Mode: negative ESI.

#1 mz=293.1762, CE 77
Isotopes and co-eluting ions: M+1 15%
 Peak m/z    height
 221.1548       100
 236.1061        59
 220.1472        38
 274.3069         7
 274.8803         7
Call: Ion C17H25O4-, likely [M-H]- of C17H26O4; structure open. Eluted at 12.7 min.
Ranked candidates for C17H26O4 [M-H]-: CC(C)(C)C1=CC(O)(CCC(=O)O)C=C(C(C)(C)C)C1=O, p=0.36; CCOC(=O)C1=CC(O)(C(C)(C)C)C(=O)C(C(C)(C)C)=C1, p=0.04; (3,5-ditert-butyl-4-hydroxyphenyl) 3-hydroxypropanoate, CC(C)(C)c1cc(OC(=O)CCO)cc(C(C)(C)C)c1O, p=0.04; other, p=0.56
Annotated peaks: 220.1472 C14H20O2-•; 221.1548 C14H21O2- (C3H4O2 lost); 236.1061 C13H16O4-•

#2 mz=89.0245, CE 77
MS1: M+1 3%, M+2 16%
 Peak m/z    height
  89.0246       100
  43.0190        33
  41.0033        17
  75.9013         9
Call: Ion formula C3H5O3-; adduct and structure open. Eluted at 12.8 min.
Annotated peaks: 41.0033 C2HO- (CH4O2 lost); 43.0190 C2H3O- (CH2O2 lost); 89.0246 precursor

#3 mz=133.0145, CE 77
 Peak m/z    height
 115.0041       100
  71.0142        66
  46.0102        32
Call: Ion formula C4H5O5-; adduct and structure open. Eluted at 12.6 min.
Annotated peaks: 71.0142 C3H3O2- (CH2O3 lost); 115.0041 C4H3O4- (H2O lost)

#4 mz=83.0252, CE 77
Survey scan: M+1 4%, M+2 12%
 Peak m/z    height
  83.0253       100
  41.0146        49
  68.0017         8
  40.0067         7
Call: Ion C3H3N2O-, likely [M-H]- of C3H4N2O; structure open. Eluted at 12.3 min.
Ranked candidates for C3H4N2O [M-H]-: N-cyanoacetamide, CC(=O)NC#N, p=0.43; other, p=0.57
Annotated peaks: 68.0017 C2N2O-•; 83.0253 precursor

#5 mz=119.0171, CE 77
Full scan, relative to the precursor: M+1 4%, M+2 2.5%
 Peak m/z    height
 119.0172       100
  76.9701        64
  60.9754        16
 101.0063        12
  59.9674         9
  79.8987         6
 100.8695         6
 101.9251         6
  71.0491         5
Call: Tentative composition C4H7O2S-. Class: Sulfonyls. Eluted at 12.5 min.
Annotated peaks: 60.9754 CHOS- (C3H6O lost); 76.9701 CHO2S- (C3H6 lost); 101.0063 C4H5OS- (H2O lost); 119.0172 precursor

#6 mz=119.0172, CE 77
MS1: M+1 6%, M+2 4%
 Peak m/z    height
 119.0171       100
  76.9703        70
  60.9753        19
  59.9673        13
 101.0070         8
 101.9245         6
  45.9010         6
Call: Tentative composition C4H7O2S-. Eluted at 12.2 min.
Annotated peaks: 60.9753 CHOS- (C3H6O lost); 76.9703 CHO2S- (C3H6 lost); 101.0070 C4H5OS- (H2O lost); 119.0171 precursor

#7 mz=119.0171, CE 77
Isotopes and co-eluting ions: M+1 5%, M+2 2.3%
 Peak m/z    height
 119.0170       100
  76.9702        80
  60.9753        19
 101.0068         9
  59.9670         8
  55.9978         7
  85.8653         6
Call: Tentative composition C4H7O2S-. Eluted at 12.1 min.
Annotated peaks: 60.9753 CHOS- (C3H6O lost); 76.9702 CHO2S- (C3H6 lost); 101.0068 C4H5OS- (H2O lost); 119.0170 precursor

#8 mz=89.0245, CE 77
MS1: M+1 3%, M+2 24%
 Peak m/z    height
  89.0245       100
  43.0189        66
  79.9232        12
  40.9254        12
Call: Ion formula C3H5O3-; adduct and structure open. Eluted at 11.8 min.
Annotated peaks: 43.0189 C2H3O- (CH2O2 lost); 89.0245 precursor

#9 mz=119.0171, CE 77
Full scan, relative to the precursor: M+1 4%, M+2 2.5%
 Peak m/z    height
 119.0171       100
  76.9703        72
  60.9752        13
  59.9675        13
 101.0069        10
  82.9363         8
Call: Tentative composition C4H7O2S-. Class: Sulfonyls. Eluted at 11.6 min.
Annotated peaks: 60.9752 CHOS- (C3H6O lost); 76.9703 CHO2S- (C3H6 lost); 101.0069 C4H5OS- (H2O lost); 119.0171 precursor

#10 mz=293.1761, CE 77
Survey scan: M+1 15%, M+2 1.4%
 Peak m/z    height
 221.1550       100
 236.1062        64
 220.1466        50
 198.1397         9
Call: Ion C17H25O4-, likely [M-H]- of C17H26O4; structure open. Eluted at 11.8 min.
Ranked candidates for C17H26O4 [M-H]-: CC(C)(C)C1=CC(O)(CCC(=O)O)C=C(C(C)(C)C)C1=O, p=0.36; CCOC(=O)C1=CC(O)(C(C)(C)C)C(=O)C(C(C)(C)C)=C1, p=0.04; (3,5-ditert-butyl-4-hydroxyphenyl) 3-hydroxypropanoate, CC(C)(C)c1cc(OC(=O)CCO)cc(C(C)(C)C)c1O, p=0.04; other, p=0.56
Annotated peaks: 220.1466 C14H20O2-•; 221.1550 C14H21O2- (C3H4O2 lost); 236.1062 C13H16O4-•

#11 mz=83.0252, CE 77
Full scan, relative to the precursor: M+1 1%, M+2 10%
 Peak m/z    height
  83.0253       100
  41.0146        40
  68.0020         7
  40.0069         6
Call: Ion C3H3N2O-, likely [M-H]- of C3H4N2O; structure open. Eluted at 12.0 min.
Ranked candidates for C3H4N2O [M-H]-: N-cyanoacetamide, CC(=O)NC#N, p=0.43; other, p=0.57
Annotated peaks: 68.0020 C2N2O-•; 83.0253 precursor

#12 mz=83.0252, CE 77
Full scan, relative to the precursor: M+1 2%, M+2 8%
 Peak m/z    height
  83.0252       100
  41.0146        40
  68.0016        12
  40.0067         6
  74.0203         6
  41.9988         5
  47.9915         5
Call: Ion C3H3N2O-, likely [M-H]- of C3H4N2O; structure open. Eluted at 12.3 min.
Ranked candidates for C3H4N2O [M-H]-: N-cyanoacetamide, CC(=O)NC#N, p=0.43; other, p=0.57
Annotated peaks: 41.9988 CNO- (C2H3N lost); 68.0016 C2N2O-•; 83.0252 precursor

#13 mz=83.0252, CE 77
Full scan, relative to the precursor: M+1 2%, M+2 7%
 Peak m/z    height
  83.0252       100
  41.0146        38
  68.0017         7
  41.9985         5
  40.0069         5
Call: Ion C3H3N2O-, likely [M-H]- of C3H4N2O; structure open. Eluted at 12.2 min.
Ranked candidates for C3H4N2O [M-H]-: N-cyanoacetamide, CC(=O)NC#N, p=0.43; other, p=0.57
Annotated peaks: 41.9985 CNO- (C2H3N lost); 68.0017 C2N2O-•; 83.0252 precursor

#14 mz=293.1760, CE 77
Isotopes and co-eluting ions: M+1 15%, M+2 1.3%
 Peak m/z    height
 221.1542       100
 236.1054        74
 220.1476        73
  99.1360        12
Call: Ion C17H25O4-, likely [M-H]- of C17H26O4; structure open. Eluted at 12.1 min.
Ranked candidates for C17H26O4 [M-H]-: CC(C)(C)C1=CC(O)(CCC(=O)O)C=C(C(C)(C)C)C1=O, p=0.36; CCOC(=O)C1=CC(O)(C(C)(C)C)C(=O)C(C(C)(C)C)=C1, p=0.04; (3,5-ditert-butyl-4-hydroxyphenyl) 3-hydroxypropanoate, CC(C)(C)c1cc(OC(=O)CCO)cc(C(C)(C)C)c1O, p=0.04; other, p=0.56
Annotated peaks: 220.1476 C14H20O2-•; 221.1542 C14H21O2- (C3H4O2 lost); 236.1054 C13H16O4-•

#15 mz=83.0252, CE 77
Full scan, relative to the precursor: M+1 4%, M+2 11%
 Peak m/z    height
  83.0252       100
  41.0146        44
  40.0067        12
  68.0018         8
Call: Ion C3H3N2O-, likely [M-H]- of C3H4N2O; structure open. Eluted at 12.8 min.
Ranked candidates for C3H4N2O [M-H]-: N-cyanoacetamide, CC(=O)NC#N, p=0.43; other, p=0.57
Annotated peaks: 68.0018 C2N2O-•; 83.0252 precursor

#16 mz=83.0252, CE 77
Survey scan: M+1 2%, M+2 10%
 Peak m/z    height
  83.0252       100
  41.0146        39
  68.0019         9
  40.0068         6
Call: Ion C3H3N2O-, likely [M-H]- of C3H4N2O; structure open. Eluted at 12.6 min.
Ranked candidates for C3H4N2O [M-H]-: N-cyanoacetamide, CC(=O)NC#N, p=0.43; other, p=0.57
Annotated peaks: 68.0019 C2N2O-•; 83.0252 precursor

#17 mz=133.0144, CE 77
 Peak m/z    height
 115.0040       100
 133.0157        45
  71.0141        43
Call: Ion formula C4H5O5-; adduct and structure open. Eluted at 12.2 min.
Annotated peaks: 71.0141 C3H3O2- (CH2O3 lost); 115.0040 C4H3O4- (H2O lost); 133.0157 precursor

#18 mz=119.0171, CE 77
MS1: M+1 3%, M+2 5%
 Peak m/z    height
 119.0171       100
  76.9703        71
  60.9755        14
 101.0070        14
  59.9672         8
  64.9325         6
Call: Tentative composition C4H7O2S-. Class: Sulfonyls. Eluted at 12.5 min.
Annotated peaks: 60.9755 CHOS- (C3H6O lost); 76.9703 CHO2S- (C3H6 lost); 101.0070 C4H5OS- (H2O lost); 119.0171 precursor

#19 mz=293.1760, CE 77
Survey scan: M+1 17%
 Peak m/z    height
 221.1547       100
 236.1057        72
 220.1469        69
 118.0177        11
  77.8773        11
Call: Ion C17H25O4-, likely [M-H]- of C17H26O4; structure open. Eluted at 12.3 min.
Ranked candidates for C17H26O4 [M-H]-: CC(C)(C)C1=CC(O)(CCC(=O)O)C=C(C(C)(C)C)C1=O, p=0.36; CCOC(=O)C1=CC(O)(C(C)(C)C)C(=O)C(C(C)(C)C)=C1, p=0.04; (3,5-ditert-butyl-4-hydroxyphenyl) 3-hydroxypropanoate, CC(C)(C)c1cc(OC(=O)CCO)cc(C(C)(C)C)c1O, p=0.04; other, p=0.56
Annotated peaks: 220.1469 C14H20O2-•; 221.1547 C14H21O2- (C3H4O2 lost); 236.1057 C13H16O4-•

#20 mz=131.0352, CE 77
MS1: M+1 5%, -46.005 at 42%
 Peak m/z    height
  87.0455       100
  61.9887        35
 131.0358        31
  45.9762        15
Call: Ion formula C5H7O4-; adduct and structure open. Eluted at 12.8 min.
Annotated peaks: 87.0455 C4H7O2- (CO2 lost); 131.0358 precursor

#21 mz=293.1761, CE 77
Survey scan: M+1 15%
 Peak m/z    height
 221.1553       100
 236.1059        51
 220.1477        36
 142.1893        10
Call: Ion C17H25O4-, likely [M-H]- of C17H26O4; structure open. Eluted at 12.2 min.
Ranked candidates for C17H26O4 [M-H]-: CC(C)(C)C1=CC(O)(CCC(=O)O)C=C(C(C)(C)C)C1=O, p=0.36; CCOC(=O)C1=CC(O)(C(C)(C)C)C(=O)C(C(C)(C)C)=C1, p=0.04; (3,5-ditert-butyl-4-hydroxyphenyl) 3-hydroxypropanoate, CC(C)(C)c1cc(OC(=O)CCO)cc(C(C)(C)C)c1O, p=0.04; other, p=0.56
Annotated peaks: 220.1477 C14H20O2-•; 221.1553 C14H21O2- (C3H4O2 lost); 236.1059 C13H16O4-•

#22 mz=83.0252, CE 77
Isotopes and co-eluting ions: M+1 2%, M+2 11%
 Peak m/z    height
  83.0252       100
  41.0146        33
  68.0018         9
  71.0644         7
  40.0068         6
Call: Ion C3H3N2O-, likely [M-H]- of C3H4N2O; structure open. Eluted at 11.7 min.
Ranked candidates for C3H4N2O [M-H]-: N-cyanoacetamide, CC(=O)NC#N, p=0.43; other, p=0.57
Annotated peaks: 68.0018 C2N2O-•; 83.0252 precursor

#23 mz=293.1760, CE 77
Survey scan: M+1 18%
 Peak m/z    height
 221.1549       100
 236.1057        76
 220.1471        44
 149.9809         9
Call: Ion C17H25O4-, likely [M-H]- of C17H26O4; structure open. Eluted at 12.7 min.
Ranked candidates for C17H26O4 [M-H]-: CC(C)(C)C1=CC(O)(CCC(=O)O)C=C(C(C)(C)C)C1=O, p=0.36; CCOC(=O)C1=CC(O)(C(C)(C)C)C(=O)C(C(C)(C)C)=C1, p=0.04; (3,5-ditert-butyl-4-hydroxyphenyl) 3-hydroxypropanoate, CC(C)(C)c1cc(OC(=O)CCO)cc(C(C)(C)C)c1O, p=0.04; other, p=0.56
Annotated peaks: 220.1471 C14H20O2-•; 221.1549 C14H21O2- (C3H4O2 lost); 236.1057 C13H16O4-•

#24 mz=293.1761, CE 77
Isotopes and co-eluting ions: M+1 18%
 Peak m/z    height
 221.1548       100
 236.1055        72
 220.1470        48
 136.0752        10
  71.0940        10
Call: Ion C17H25O4-, likely [M-H]- of C17H26O4; structure open. Eluted at 12.5 min.
Ranked candidates for C17H26O4 [M-H]-: CC(C)(C)C1=CC(O)(CCC(=O)O)C=C(C(C)(C)C)C1=O, p=0.36; CCOC(=O)C1=CC(O)(C(C)(C)C)C(=O)C(C(C)(C)C)=C1, p=0.04; (3,5-ditert-butyl-4-hydroxyphenyl) 3-hydroxypropanoate, CC(C)(C)c1cc(OC(=O)CCO)cc(C(C)(C)C)c1O, p=0.04; other, p=0.56
Annotated peaks: 220.1470 C14H20O2-•; 221.1548 C14H21O2- (C3H4O2 lost); 236.1055 C13H16O4-•

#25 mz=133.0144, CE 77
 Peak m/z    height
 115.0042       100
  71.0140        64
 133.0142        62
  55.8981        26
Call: Ion formula C4H5O5-; adduct and structure open. Eluted at 12.6 min.
Annotated peaks: 71.0140 C3H3O2- (CH2O3 lost); 115.0042 C4H3O4- (H2O lost); 133.0142 precursor

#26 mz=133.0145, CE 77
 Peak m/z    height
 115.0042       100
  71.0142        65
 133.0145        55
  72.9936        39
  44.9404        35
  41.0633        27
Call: Ion formula C4H5O5-; adduct and structure open. Eluted at 12.8 min.
Annotated peaks: 71.0142 C3H3O2- (CH2O3 lost); 72.9936 C2HO3- (C2H4O2 lost); 115.0042 C4H3O4- (H2O lost); 133.0145 precursor

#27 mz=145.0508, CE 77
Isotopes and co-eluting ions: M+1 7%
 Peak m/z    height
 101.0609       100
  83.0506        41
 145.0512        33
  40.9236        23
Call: Ion formula C6H9O4-; adduct and structure open. Eluted at 12.0 min.
Annotated peaks: 83.0506 C5H7O- (CH2O3 lost); 101.0609 C5H9O2- (CO2 lost); 145.0512 precursor

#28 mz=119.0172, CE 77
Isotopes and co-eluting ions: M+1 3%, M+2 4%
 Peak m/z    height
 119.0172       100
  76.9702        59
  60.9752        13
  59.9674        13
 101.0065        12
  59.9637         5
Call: Tentative composition C4H7O2S-. Eluted at 12.8 min.
Annotated peaks: 60.9752 CHOS- (C3H6O lost); 76.9702 CHO2S- (C3H6 lost); 101.0065 C4H5OS- (H2O lost); 119.0172 precursor

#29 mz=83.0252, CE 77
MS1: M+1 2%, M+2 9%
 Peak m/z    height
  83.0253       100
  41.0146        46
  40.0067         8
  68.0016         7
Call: Ion C3H3N2O-, likely [M-H]- of C3H4N2O; structure open. Eluted at 11.9 min.
Ranked candidates for C3H4N2O [M-H]-: N-cyanoacetamide, CC(=O)NC#N, p=0.43; other, p=0.57
Annotated peaks: 68.0016 C2N2O-•; 83.0253 precursor

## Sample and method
Acquired on: Thermo Orbitrap Exploris 240
This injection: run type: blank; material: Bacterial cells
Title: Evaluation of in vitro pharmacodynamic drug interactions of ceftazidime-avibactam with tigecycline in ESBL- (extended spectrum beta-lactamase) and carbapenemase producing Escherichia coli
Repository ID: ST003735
